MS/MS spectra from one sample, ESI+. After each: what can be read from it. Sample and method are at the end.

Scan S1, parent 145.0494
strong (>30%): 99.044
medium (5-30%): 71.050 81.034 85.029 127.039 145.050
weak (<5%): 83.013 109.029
Composition C6H9O4+; not identified further. tR 0.6 min.
Peaks:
  145.050 C6H9O4+ precursor
  127.039 C6H7O3+ (loss of H2O)
  99.044 C5H7O2+ (loss of CH2O2)
  85.029 C4H5O2+ (loss of C2H4O2)
  81.034 C5H5O+ (loss of CH2O2 + H2O)
  71.050 C4H7O+ (loss of C2H2O3)

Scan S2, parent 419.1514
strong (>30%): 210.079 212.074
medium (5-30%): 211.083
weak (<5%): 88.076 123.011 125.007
Composition C14H31N2O8S2+; not identified further. Class: Oxazinanes. tR 1.3 min.
Peaks:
  212.074 C10H14NO2S+
  210.079 C7H16NO4S+
  88.076 C4H10NO+

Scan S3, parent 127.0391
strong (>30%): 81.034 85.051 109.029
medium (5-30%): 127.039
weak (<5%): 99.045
Composition C6H7O3+; not identified further. Class: Phenols. tR 1.6 min.
Peaks:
  127.039 C6H7O3+ precursor
  109.029 C6H5O2+ (loss of H2O)
  81.034 C5H5O+ (loss of CH2O2)

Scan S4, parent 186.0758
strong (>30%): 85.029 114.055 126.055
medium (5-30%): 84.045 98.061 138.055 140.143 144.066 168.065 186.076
Composition C8H12NO4+; not identified further. tR 0.6 min.
Peaks:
  186.076 C8H12NO4+ precursor
  168.065 C8H10NO3+ (loss of H2O)
  144.066 C6H10NO3+ (loss of C2H2O)
  138.055 C7H8NO2+ (loss of CH4O2)
  126.055 C6H8NO2+ (loss of C2H4O2)
  114.055 C5H8NO2+ (loss of C3H4O2)
  98.061 C5H8NO+ (loss of C3H4O3)
  85.029 C4H5O2+
  84.045 C4H6NO+

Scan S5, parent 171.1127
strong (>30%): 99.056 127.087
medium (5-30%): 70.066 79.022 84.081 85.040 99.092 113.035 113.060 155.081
Composition C8H15N2O2+; not identified further. tR 1.6 min.
Peaks:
  155.081 C7H11N2O2+ (loss of CH4)
  127.087 C6H11N2O+ (loss of C2H4O)
  113.060 C6H9O2+ (loss of C2H6N2)
  113.035 C4H5N2O2+ (loss of C4H10)
  99.092 C5H11N2+ (loss of C3H4O2)
  99.056 C4H7N2O+ (loss of C4H8O)
  85.040 C3H5N2O+ (loss of C5H10O)
  84.081 C5H10N+ (loss of C3H5NO2)
  70.066 C4H8N+

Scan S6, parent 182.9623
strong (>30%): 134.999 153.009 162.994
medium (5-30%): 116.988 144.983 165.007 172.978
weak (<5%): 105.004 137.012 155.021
No annotation. tR 0.9 min.

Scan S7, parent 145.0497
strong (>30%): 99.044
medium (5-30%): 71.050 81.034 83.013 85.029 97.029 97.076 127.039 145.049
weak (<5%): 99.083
Composition C6H9O4+; not identified further. tR 1.2 min.
Peaks:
  145.049 C6H9O4+ precursor
  127.039 C6H7O3+ (loss of H2O)
  99.044 C5H7O2+ (loss of CH2O2)
  97.029 C5H5O2+ (loss of CH4O2)
  85.029 C4H5O2+ (loss of C2H4O2)
  83.013 C4H3O2+ (loss of C2H6O2)
  81.034 C5H5O+ (loss of CH2O2 + H2O)
  71.050 C4H7O+ (loss of C2H2O3)

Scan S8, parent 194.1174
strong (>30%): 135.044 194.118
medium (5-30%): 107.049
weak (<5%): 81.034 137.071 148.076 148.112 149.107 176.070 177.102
Composition C11H16NO2+; not identified further. tR 0.7 min.
Peaks:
  194.118 C11H16NO2+ precursor
  135.044 C8H7O2+ (loss of C3H9N)
  107.049 C7H7O+ (loss of C4H9NO)

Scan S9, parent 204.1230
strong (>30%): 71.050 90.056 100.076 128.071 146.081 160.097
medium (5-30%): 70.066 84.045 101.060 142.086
Composition C9H18NO4+; not identified further. tR 1.5 min.
Peaks:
  160.097 C7H14NO3+ (loss of C2H4O)
  146.081 C6H12NO3+ (loss of C3H6O)
  142.086 C7H12NO2+ (loss of C2H6O2)
  128.071 C6H10NO2+ (loss of C3H8O2)
  101.060 C5H9O2+
  100.076 C5H10NO+
  90.056 C3H8NO2+
  84.045 C4H6NO+
  71.050 C4H7O+
  70.066 C4H8N+

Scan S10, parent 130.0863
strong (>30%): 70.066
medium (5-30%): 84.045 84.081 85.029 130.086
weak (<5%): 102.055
Composition C6H12NO2+; not identified further. tR 1.2 min.
Peaks:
  130.086 C6H12NO2+ precursor
  85.029 C4H5O2+ (loss of C2H7N)
  84.081 C5H10N+ (loss of CH2O2)
  84.045 C4H6NO+ (loss of C2H6O)
  70.066 C4H8N+ (loss of C2H4O2)
Candidates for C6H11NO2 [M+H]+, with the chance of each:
  O=C(O)CC1CCCN1 (0.11)
  something else (0.89)

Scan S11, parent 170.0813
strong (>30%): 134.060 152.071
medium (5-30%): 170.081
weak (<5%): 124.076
Composition C8H12NO3+; not identified further. Class: Pyridines and derivatives. tR 1.7 min.
Peaks:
  170.081 C8H12NO3+ precursor
  152.071 C8H10NO2+ (loss of H2O)
  134.060 C8H8NO+ (loss of 2 H2O)
  124.076 C7H10NO+ (loss of CH2O2)

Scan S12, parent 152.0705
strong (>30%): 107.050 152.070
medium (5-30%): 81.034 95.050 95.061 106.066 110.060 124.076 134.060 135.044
Composition C8H10NO2+; not identified further. tR 0.6 min.
Peaks:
  152.070 C8H10NO2+ precursor
  135.044 C8H7O2+ (loss of NH3)
  134.060 C8H8NO+ (loss of H2O)
  124.076 C7H10NO+ (loss of CO)
  110.060 C6H8NO+ (loss of C2H2O)
  107.050 C7H7O+ (loss of CH3NO)
  106.066 C7H8N+ (loss of CH2O2)
  95.050 C6H7O+ (loss of C2H3NO)
  81.034 C5H5O+ (loss of C3H5NO)

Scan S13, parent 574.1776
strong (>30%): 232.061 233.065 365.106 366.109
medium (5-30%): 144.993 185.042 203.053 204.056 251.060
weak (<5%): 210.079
Unassigned. tR 1.4 min.

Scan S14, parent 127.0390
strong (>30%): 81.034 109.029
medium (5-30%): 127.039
Composition C6H7O3+; not identified further. tR 0.6 min.
Peaks:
  127.039 C6H7O3+ precursor
  109.029 C6H5O2+ (loss of H2O)
  81.034 C5H5O+ (loss of CH2O2)

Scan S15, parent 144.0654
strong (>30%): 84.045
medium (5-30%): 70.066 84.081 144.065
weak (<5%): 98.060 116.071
Composition C6H10NO3+; not identified further. Possibly formed in the source. tR 1.3 min.
Peaks:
  144.065 C6H10NO3+ precursor
  116.071 C5H10NO2+ (loss of CO)
  84.045 C4H6NO+ (loss of C2H4O2)
  70.066 C4H8N+ (loss of C2H2O3)

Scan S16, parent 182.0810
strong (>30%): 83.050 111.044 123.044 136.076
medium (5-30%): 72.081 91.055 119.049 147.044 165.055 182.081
Composition C9H12NO3+; not identified further. tR 1.6 min.
Peaks:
  182.081 C9H12NO3+ precursor
  165.055 C9H9O3+ (loss of NH3)
  147.044 C9H7O2+ (loss of H2O + NH3)
  136.076 C8H10NO+ (loss of CH2O2)
  123.044 C7H7O2+ (loss of C2H5NO)
  119.049 C8H7O+ (loss of CH5NO2)
  111.044 C6H7O2+ (loss of C3H5NO)
  91.055 C7H7+ (loss of C2H5NO3)
  83.050 C5H7O+ (loss of C4H5NO2)

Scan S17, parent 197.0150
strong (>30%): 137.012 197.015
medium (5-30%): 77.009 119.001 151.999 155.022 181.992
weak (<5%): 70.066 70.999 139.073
No confident match or formula. tR 1.4 min.

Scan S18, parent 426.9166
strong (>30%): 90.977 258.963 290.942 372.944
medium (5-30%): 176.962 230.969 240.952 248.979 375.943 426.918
Unknown. tR 1.0 min.

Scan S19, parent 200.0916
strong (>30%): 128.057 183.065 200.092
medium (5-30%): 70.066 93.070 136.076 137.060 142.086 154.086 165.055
Composition C9H14NO4+; not identified further. tR 1.2 min.
Peaks:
  200.092 C9H14NO4+ precursor
  183.065 C9H11O4+ (loss of NH3)
  165.055 C9H9O3+ (loss of H2O + NH3)
  154.086 C8H12NO2+ (loss of CH2O2)
  142.086 C7H12NO2+ (loss of C2H2O2)
  137.060 C8H9O2+ (loss of CH5NO2)
  136.076 C8H10NO+ (loss of CH2O2 + H2O)
  93.070 C7H9+
  70.066 C4H8N+
Candidates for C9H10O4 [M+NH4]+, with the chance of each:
  Hydroxyphenyllactic acid, O=C(O)C(O)Cc1ccc(O)cc1 (0.12)
  something else (0.88)

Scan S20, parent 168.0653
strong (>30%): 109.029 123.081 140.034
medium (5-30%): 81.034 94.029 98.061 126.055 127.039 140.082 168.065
Composition C8H10NO3+; not identified further. tR 0.7 min.
Peaks:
  168.065 C8H10NO3+ precursor
  140.034 C6H6NO3+ (loss of C2H4)
  127.039 C6H7O3+ (loss of C2H3N)
  126.055 C6H8NO2+ (loss of C2H2O)
  109.029 C6H5O2+ (loss of C2H5NO)
  98.061 C5H8NO+ (loss of C3H2O2)
  94.029 C5H4NO+ (loss of C3H6O2)
  81.034 C5H5O+ (loss of C3H5NO2)

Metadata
Acquired on: Q Exactive
Sample: extract: methanol; run type: medium control
Data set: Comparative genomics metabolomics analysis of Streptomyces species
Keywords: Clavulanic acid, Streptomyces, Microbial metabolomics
